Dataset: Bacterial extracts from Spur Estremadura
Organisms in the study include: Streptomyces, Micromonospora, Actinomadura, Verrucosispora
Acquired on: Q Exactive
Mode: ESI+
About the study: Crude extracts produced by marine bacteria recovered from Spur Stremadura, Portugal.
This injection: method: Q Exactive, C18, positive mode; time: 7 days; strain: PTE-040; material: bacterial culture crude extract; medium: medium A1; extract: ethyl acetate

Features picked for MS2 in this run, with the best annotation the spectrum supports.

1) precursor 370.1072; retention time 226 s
dominant, 50-100%	301.0858 [C20H13O3+ (C3H3NO lost)]
intermediate, 10-50%	319.0963, 329.0807 [C21H13O4+ (C2H3N lost)]
minor, 0-10%	283.0744 [C20H11O2+ (C3H5NO2 lost)], 347.0911
What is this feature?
Precursor ion composition C23H16NO4+; no structure assigned.

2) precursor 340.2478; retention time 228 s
dominant, 50-100%	340.2481 [precursor]
intermediate, 10-50%	304.2270 [C19H30NO2+ (2 H2O lost)], 322.2376 [C19H32NO3+ (H2O lost)]
minor, 0-10%	96.0813 [C6H10N+], 114.0917 [C6H12NO+], 135.0441 [C8H7O2+], 136.0754, 152.1068, 187.1483
Which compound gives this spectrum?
C19H34NO4+; most likely C19H33NO4 as [M+H]+. No structure assigned.

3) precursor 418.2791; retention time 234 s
dominant, 50-100%	87.0446 [C4H7O2+], 174.1125 [C8H16NO3+], 418.2789 [precursor]
intermediate, 10-50%	358.2590 [C19H36NO5+ (C2H4O2 lost)], 400.2694 [C21H38NO6+ (H2O lost)]
minor, 0-10%	88.0762 [C4H10NO+], 114.0916, 132.1020 [C6H14NO2+], 149.1326 [C11H17+], 253.1797 [C15H25O3+], 271.1902
Identity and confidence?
C21H40NO7+; most likely C21H39NO7 as [M+H]+. No structure assigned.

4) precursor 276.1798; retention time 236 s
dominant, 50-100%	163.1116 [C11H15O+], 205.1222 [C13H17O2+ (H9NO3 lost)], 223.1327 [C13H19O3+ (2 H2O + NH3 lost)]
intermediate, 10-50%	121.1014 [C9H13+], 135.1168 [C10H15+], 145.1011 [C11H13+], 151.0753 [C9H11O2+], 159.1168 [C12H15+], 177.1272 [C12H17O+ (CH9NO4 lost)], 181.1222 [C11H17O2+ (C2H9NO3 lost)], 195.1379 [C12H19O2+ (CH7NO3 lost)], 235.0510, 241.1431 [C13H21O4+ (H2O + NH3 lost)]
minor, 0-10%	107.0859 [C8H11+], 111.0442 [C6H7O2+], 119.0858 [C9H11+], 187.1117 [C13H15O+ (H11NO4 lost)], 230.1369
Annotation?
Ion formula probably C13H26NO5+.

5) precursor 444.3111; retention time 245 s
dominant, 50-100%	444.3106 [precursor]
intermediate, 10-50%	382.3103 [C26H40NO+ (CH2O3 lost)], 398.3049 [C26H40NO2+ (CH2O2 lost)]
minor, 0-10%	87.0443, 89.0602, 98.0969 [C6H12N+], 130.0650 [C9H8N+], 140.1066, 380.2928 [C23H40O4+•], 382.2609, 383.0542, 426.2995 [C27H40NO3+ (H2O lost)]
Identity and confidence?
The ion is C27H42NO4+. Likely class: Steroids and steroid derivatives.

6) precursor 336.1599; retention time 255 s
dominant, 50-100%	107.0495 [C7H7O+], 230.1175 [C14H16NO2+]
intermediate, 10-50%	124.0759 [C7H10NO+], 336.1593 [precursor]
minor, 0-10%	90.9772, 130.0652, 190.0863 [C11H12NO2+], 191.0902, 203.1796, 259.0862, 268.1590, 319.1391
Which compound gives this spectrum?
C21H22NO3+; most likely C21H21NO3 as [M+H]+. No structure assigned.
Ranked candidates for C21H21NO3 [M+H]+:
  2-[[bis[(2-hydroxyphenyl)methyl]amino]methyl]phenol, Oc1ccccc1CN(Cc1ccccc1O)Cc1ccccc1O, p=0.47
  something else, p=0.53

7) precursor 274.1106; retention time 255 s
dominant, 50-100%	118.0323 [C4H8NOS+]
intermediate, 10-50%	86.0606 [C4H8NO+], 120.0480 [C4H10NOS+], 127.0390 [C6H7O3+]
minor, 0-10%	103.0216 [C4H7OS+], 109.0287 [C6H5O2+], 141.0369 [C7H9OS+], 155.0702 [C8H11O3+], 186.0582 [C8H12NO2S+ (C4H8O2 lost)], 214.0896 [C10H16NO2S+ (C2H4O2 lost)], 228.0687 [C10H14NO3S+ (C2H6O lost)], 229.0971, 256.0999, 274.1106 [precursor]
What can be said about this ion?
Ion formula probably C12H20NO4S+.

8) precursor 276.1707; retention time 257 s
dominant, 50-100%	114.0552 [C5H8NO2+]
intermediate, 10-50%	86.0606 [C4H8NO+], 118.0654 [C8H8N+], 130.0651 [C9H8N+], 157.0760 [C10H9N2+], 158.0600 [C10H8NO+], 175.0866 [C10H11N2O+], 231.1127 [C13H15N2O2+ (C2H7N lost)]
minor, 0-10%	185.1071, 213.1020 [C13H13N2O+ (C2H9NO lost)]
What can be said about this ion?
Ion formula probably C15H22N3O2+.
